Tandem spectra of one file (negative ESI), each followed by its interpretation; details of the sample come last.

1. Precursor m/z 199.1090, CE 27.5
**low abundance (below 5%)** 70.0941,124.0769 [C7H10NO- (C2H5NO2 lost)],153.1035 [C8H13N2O- (CH2O2 lost)]
**less abundant (5-25%)** 155.1192 [C8H15N2O- (CO2 lost)],74.0248 [C2H4NO2-],82.0299 [C4H4NO-],84.0455 [C4H6NO-],86.0249 [C3H4NO2-],127.0515 [C5H7N2O2- (C4H8O lost)],72.0092 [C2H2NO2-],112.0770 [C6H10NO- (C3H5NO2 lost)]
**abundant (above 25% of base peak)** 128.0355 [C5H6NO3- (C4H9N lost)],199.1090 [C9H15N2O3- (precursor)],181.0984 [C9H13N2O2- (H2O lost)]
ID: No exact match. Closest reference: Theanine, CCN=C(O)CCC(N)C(=O)O ([M-H]- 173.0932), shifted by +26.0157 (+C2H2). Likely C9H16N2O3, observed as [M-H]-. Suggests C2H2 more (two carbons and a double bond). The formula is firmer than the structure.

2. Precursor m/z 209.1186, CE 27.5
**low abundance (below 5%)** 165.1284 [C11H17O- (CO2 lost)],80.0267 [C5H4O-•],81.0344 [C5H5O-],191.1080 [C12H15O2- (H2O lost)],135.0817 [C9H11O- (C3H6O2 lost)],181.1233 [C11H17O2- (CO lost)],95.0504 [C6H7O-],194.0590,125.0606 [C7H9O2- (C5H8O lost)],93.0347 [C6H5O-],179.0347,124.0403,122.0324,161.0247
**less abundant (5-25%)** 121.0297 [C7H5O2- (C5H12O lost)],83.0503 [C5H7O-],163.1130 [C11H15O- (CH2O2 lost)]
**abundant (above 25% of base peak)** 209.1184 [C12H17O3- (precursor)]
ID: Composition C12H17O3-; not identified further.

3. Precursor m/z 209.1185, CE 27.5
**low abundance (below 5%)** 163.1129 [C11H15O- (CH2O2 lost)],111.0816 [C7H11O- (C5H6O2 lost)],71.0503 [C4H7O-],57.0345 [C3H5O-],93.0347 [C6H5O-],124.0405,147.1183 [C11H15- (CH2O3 lost)],95.0504 [C6H7O-]
**less abundant (5-25%)** 191.1079 [C12H15O2- (H2O lost)],165.1284 [C11H17O- (CO2 lost)],181.1234 [C11H17O2- (CO lost)],69.0347 [C4H5O-],59.0139 [C2H3O2-],96.9601,83.0505 [C5H7O-],153.0921 [C9H13O2- (C3H4O lost)]
**abundant (above 25% of base peak)** 209.1185 [C12H17O3- (precursor)],121.0297 [C7H5O2- (C5H12O lost)]
ID: Composition C12H17O3-; not identified further.

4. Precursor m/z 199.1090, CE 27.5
**low abundance (below 5%)** 124.0772 [C7H10NO- (C2H5NO2 lost)],153.1038 [C8H13N2O- (CH2O2 lost)]
**less abundant (5-25%)** 155.1192 [C8H15N2O- (CO2 lost)],82.0300 [C4H4NO-],74.0248 [C2H4NO2-],84.0455 [C4H6NO-],127.0515 [C5H7N2O2- (C4H8O lost)],86.0248 [C3H4NO2-],72.0092 [C2H2NO2-],112.0770 [C6H10NO- (C3H5NO2 lost)]
**abundant (above 25% of base peak)** 128.0356 [C5H6NO3- (C4H9N lost)],199.1090 [C9H15N2O3- (precursor)],181.0985 [C9H13N2O2- (H2O lost)]
ID: Level 3: related to the [M-H]- ion of Theanine, CCN=C(O)CCC(N)C(=O)O, with +C2H2 (+26.0157 Da). Formula C9H16N2O3, [M-H]-. Reads as C2H2 more (two carbons and a double bond). The formula is firmer than the structure.

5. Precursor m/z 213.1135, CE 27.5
**low abundance (below 5%)** 170.1269
**less abundant (5-25%)** 213.1132 [C11H17O4- (precursor)],151.1129 [C10H15O- (CH2O3 lost)]
**abundant (above 25% of base peak)** 169.1236 [C10H17O2- (CO2 lost)]
ID: C11H17O4-; most likely C11H18O4 as [M-H]-. No structure assigned.

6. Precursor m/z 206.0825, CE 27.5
**low abundance (below 5%)** 177.0195,192.0429,165.0751,72.0091 [C2H2NO2-],135.0457
**less abundant (5-25%)** 91.0555 [C7H7- (*Cc1ccccc1)],70.0299 [C3H4NO-]
**abundant (above 25% of base peak)** 164.0718 [C9H10NO2- (C2H2O lost)],58.0298 [C2H4NO-],206.0823 [C11H12NO3- (precursor)],147.0453 [C9H7O2- (*C(Cc1ccccc1)C(=O)O)]
ID: N-acetylphenylalanine, C11H13NO3, [M-H]-, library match (level 2). SMILES CC(=O)NC(Cc1ccccc1)C(=O)O. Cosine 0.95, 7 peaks.

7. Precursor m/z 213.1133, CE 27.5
**low abundance (below 5%)** 57.0345 [C3H5O-],140.1162,167.1076,197.9923
**less abundant (5-25%)** 151.1131 [C10H15O- (CH2O3 lost)],137.0974 [C9H13O- (C2H4O3 lost)],111.0818 [C7H11O-],169.1237 [C10H17O2- (CO2 lost)],125.0975 [C8H13O- (C3H4O3 lost)]
**abundant (above 25% of base peak)** 213.1133 [C11H17O4- (precursor)],139.1131 [C9H15O- (C2H2O3 lost)],123.0818 [C8H11O- (C3H6O3 lost)]
ID: C11H17O4-; most likely C11H18O4 as [M-H]-. No structure assigned.

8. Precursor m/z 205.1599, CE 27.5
**low abundance (below 5%)** 189.1292 [C13H17O- (CH4 lost)],70.9917,127.0957
**abundant (above 25% of base peak)** 205.1599 [C14H21O- (precursor)]
ID: C14H21O-; most likely C14H22O as [M-H]-. No structure assigned.
Possible structures for C14H22O [M-H]- (probability): 2,4-di-tert-Butylphenol, CC(C)(C)c1ccc(O)c(C(C)(C)C)c1: 30% | 2,6-Di-tert-butylphenol, CC(C)(C)c1cccc(C(C)(C)C)c1O: 6% | 2,5-Di-tert-butylphenol, CC(C)(C)c1ccc(C(C)(C)C)c(O)c1: 4% | none of these: 60%

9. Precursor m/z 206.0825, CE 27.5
**low abundance (below 5%)** 177.0197,165.0754,192.0430
**less abundant (5-25%)** 70.0299 [C3H4NO-],91.0555 [C7H7- (*Cc1ccccc1)],72.0092 [C2H2NO2-]
**abundant (above 25% of base peak)** 164.0719 [C9H10NO2- (C2H2O lost)],147.0455 [C9H7O2- (*C(Cc1ccccc1)C(=O)O)],58.0298 [C2H4NO-],206.0824 [C11H12NO3- (precursor)]
ID: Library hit: N-acetylphenylalanine; C11H13NO3; [M-H]-; CC(=O)NC(Cc1ccccc1)C(=O)O. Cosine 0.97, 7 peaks.

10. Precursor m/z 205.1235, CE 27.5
**low abundance (below 5%)** 71.0139 [C3H3O2-],175.1137 [C12H15O- (CH2O lost)],59.0139 [C2H3O2-],119.0501 [C8H7O- (C5H10O lost)],121.0661 [C8H9O- (C5H8O lost)],115.0038,161.0970 [C11H13O- (C2H4O lost)]
**less abundant (5-25%)** 149.0609 [C9H9O2- (C4H8 lost)],57.0346 [C3H5O-],187.1130 [C13H15O- (H2O lost)],147.0816 [C10H11O- (C3H6O lost)],190.1001 [C12H14O2-•],177.1287 [C12H17O- (CO lost)],135.0818 [C9H11O- (C4H6O lost)],85.0659 [C5H9O-]
**abundant (above 25% of base peak)** 205.1236 [C13H17O2- (precursor)],163.1131 [C11H15O- (C2H2O lost)],107.0504 [C7H7O- (C6H10O lost)]
ID: C13H17O2-; most likely C13H18O2 as [M-H]-. No structure assigned.

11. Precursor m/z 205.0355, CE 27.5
**less abundant (5-25%)** 205.0351 [C7H9O7- (precursor)],118.0333,83.0139 [C4H3O2-],73.0295 [C3H5O2-],129.0192 [C5H5O4- (C2H4O3 lost)],154.9985
**abundant (above 25% of base peak)** 71.0139 [C3H3O2-],115.0038 [C4H3O4- (C3H6O3 lost)],59.0139 [C2H3O2-],111.0089 [C5H3O3- (C2H6O4 lost)],87.0089 [C3H3O3-],99.0089 [C4H3O3-],85.0295 [C4H5O2-],72.9931 [C2HO3-],75.0088 [C2H3O3-],125.0246 [C6H5O3- (CH4O4 lost)],112.9882 [C4HO4- (C3H8O3 lost)],142.9987 [C5H3O5- (C2H6O2 lost)]
ID: Composition C7H9O7-; not identified further.

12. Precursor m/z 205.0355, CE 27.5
**less abundant (5-25%)** 75.0088 [C2H3O3-],111.0088 [C5H3O3- (C2H6O4 lost)],145.0147 [C5H5O5- (C2H4O2 lost)],83.0139 [C4H3O2-],85.0296 [C4H5O2-],142.9989 [C5H3O5- (C2H6O2 lost)],129.0197 [C5H5O4- (C2H4O3 lost)],89.0245 [C3H5O3-],73.0296 [C3H5O2-],173.0094 [C6H5O6- (CH4O lost)],127.0039 [C5H3O4- (C2H6O3 lost)]
**abundant (above 25% of base peak)** 112.9882 [C4HO4- (C3H8O3 lost)],71.0139 [C3H3O2-],59.0139 [C2H3O2-],115.0038 [C4H3O4- (C3H6O3 lost)],99.0089 [C4H3O3-],72.9932 [C2HO3-],87.0088 [C3H3O3-]
ID: Composition C7H9O7-; not identified further.

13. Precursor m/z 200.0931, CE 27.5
**low abundance (below 5%)** 156.1034,117.0754
**less abundant (5-25%)** 200.0929 [C9H14NO4- (precursor)],128.1083 [C7H14NO- (C2O3 lost)]
**abundant (above 25% of base peak)** 116.0719 [C5H10NO2- (C4H4O2 lost)]
ID: Composition C9H14NO4-; not identified further.

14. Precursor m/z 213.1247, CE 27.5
**low abundance (below 5%)** 86.0248 [C3H4NO2-],101.0722 [C4H9N2O-],72.0090,138.0924,126.0923,167.1190,58.0299
**less abundant (5-25%)** 195.1139 [C10H15N2O2- (H2O lost)],169.1346 [C9H17N2O- (CO2 lost)],74.0248 [C2H4NO2-],84.0455 [C4H6NO-],127.0516 [C5H7N2O2- (C5H10O lost)],82.0300 [C4H4NO-]
**abundant (above 25% of base peak)** 213.1247 [C10H17N2O3- (precursor)],128.0356 [C5H6NO3- (C5H11N lost)]
ID: C10H17N2O3-; most likely C10H18N2O3 as [M-H]-. No structure assigned.
Possible structures for C10H18N2O3 [M-H]- (probability): 2-amino-5-(cyclopentylamino)-5-oxopentanoic acid, NC(CCC(=O)NC1CCCC1)C(=O)O: 32% | none of these: 68%

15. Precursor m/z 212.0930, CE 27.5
**low abundance (below 5%)** 57.0344,106.0658,136.0771,72.9930,111.0324,212.0925 [C10H14NO4- (precursor)],93.0347,107.0498,59.0136
**less abundant (5-25%)** 82.0299 [C4H4NO-],83.0140 [C4H3O2-],138.0926 [C8H12NO- (C2H2O3 lost)],100.0404 [C4H6NO2-],55.0187 [C3H3O-],166.0871 [C9H12NO2- (CH2O2 lost)]
**abundant (above 25% of base peak)** 168.1031 [C9H14NO2- (CO2 lost)],72.0455 [C3H6NO-],140.1083 [C8H14NO- (C2O3 lost)]
ID: Composition C10H14NO4-; not identified further.

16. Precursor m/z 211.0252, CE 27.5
**low abundance (below 5%)** 181.0145 [C8H5O5- (CH2O lost)],183.0664,72.0456,150.0325,153.0179,134.0376,135.0088,140.1084
**less abundant (5-25%)** 163.0039,123.0455 [C7H7O2- (C2O4 lost)],167.0351 [C8H7O4- (CO2 lost)],178.0273,196.0013,193.0506,168.1031
**abundant (above 25% of base peak)** 152.0117 [C7H4O4-•],108.0219 [C6H4O2-•],211.0251 [C9H7O6- (precursor)]
ID: C9H7O6-; most likely C9H8O6 as [M-H]-. No structure assigned.
Possible structures for C9H8O6 [M-H]- (probability): 5-Carboxyvanillic acid, COc1cc(C(=O)O)cc(C(=O)O)c1O: 10% | none of these: 90%

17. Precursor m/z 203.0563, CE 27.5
**low abundance (below 5%)** 103.9203,128.1082,69.0347,81.0346
**less abundant (5-25%)** 83.0505 [C5H7O-],111.0692,71.0137 [C3H3O2-]
**abundant (above 25% of base peak)** 59.0139 [C2H3O2-],126.0926
ID: Composition C8H11O6-; not identified further.
Possible structures for C8H12O6 [M-H]- (probability): CC(=O)OC1C2OCC(O2)C(O)C1O: 10% | CC(=O)OC1C(O)C2COC(O2)C1O: 10% | none of these: 80%

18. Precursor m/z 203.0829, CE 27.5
**low abundance (below 5%)** 186.0562 [C11H8NO2- (NH3 lost)],130.0663 [C9H8N- (*Cc1c[nH]c2ccccc12)],117.0540
**less abundant (5-25%)** 72.0092 [C2H2NO2-],159.0929 [C10H11N2- (CO2 lost)]
**abundant (above 25% of base peak)** 116.0508 [C8H6N- (*c1c[nH]c2ccccc12)],203.0828 [C11H11N2O2- (precursor)],74.0248 [C2H4NO2- glycinate],142.0664 [C10H8N- (CH3NO2 lost)]
ID: [M-H]- of Tryptophan (C11H12N2O2); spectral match. c1cccc2c(CC(N)C(=O)O)c[nH]c12. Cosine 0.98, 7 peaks.

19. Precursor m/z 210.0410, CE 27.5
**low abundance (below 5%)** 124.0405 [C6H6NO2- (C3H2O3 lost)],151.0405,167.0543,98.0247,136.0167,108.0220,103.0428,94.0301,122.0614
**less abundant (5-25%)** 181.0509,163.0402,148.0169,210.0408 [C9H8NO5- (precursor)],153.0560,120.0459 [C7H6NO- (C2H2O4 lost)]
**abundant (above 25% of base peak)** 166.0511 [C8H8NO3- (CO2 lost)],148.0406 [C8H6NO2- (CH2O3 lost)],104.0508 [C7H6N-]
ID: C9H8NO5-; most likely C9H9NO5 as [M-H]-. No structure assigned.
Possible structures for C9H9NO5 [M-H]- (probability): Betalamic acid, O=CC=C1C=C(C(=O)O)NC(C(=O)O)C1: 7% | O=C(O)C(=O)C=CC1=CNC(C(=O)O)C1: 6% | O=CC(C(=O)O)=C1C=CNC(C(=O)O)C1: 5% | none of these: 82%

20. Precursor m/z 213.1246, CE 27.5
**low abundance (below 5%)** 86.0250 [C3H4NO2-],101.0722 [C4H9N2O-],72.0091,167.1191,58.0298,126.0926,138.0926
**less abundant (5-25%)** 195.1142 [C10H15N2O2- (H2O lost)],169.1346 [C9H17N2O- (CO2 lost)],74.0247 [C2H4NO2-],127.0516 [C5H7N2O2- (C5H10O lost)],84.0455 [C4H6NO-],82.0300 [C4H4NO-]
**abundant (above 25% of base peak)** 213.1248 [C10H17N2O3- (precursor)],128.0356 [C5H6NO3- (C5H11N lost)]
ID: C10H17N2O3-; most likely C10H18N2O3 as [M-H]-. No structure assigned. Class: Carboxylic acids and derivatives.
Possible structures for C10H18N2O3 [M-H]- (probability): 2-amino-5-(cyclopentylamino)-5-oxopentanoic acid, NC(CCC(=O)NC1CCCC1)C(=O)O: 32% | none of these: 68%

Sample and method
Source given for the study: Juncus setchuensis
Mass spectrometer: Q Exactive
Study: Reference metabolome of Juncus setchuensis, several tissues, redundant spectra removed
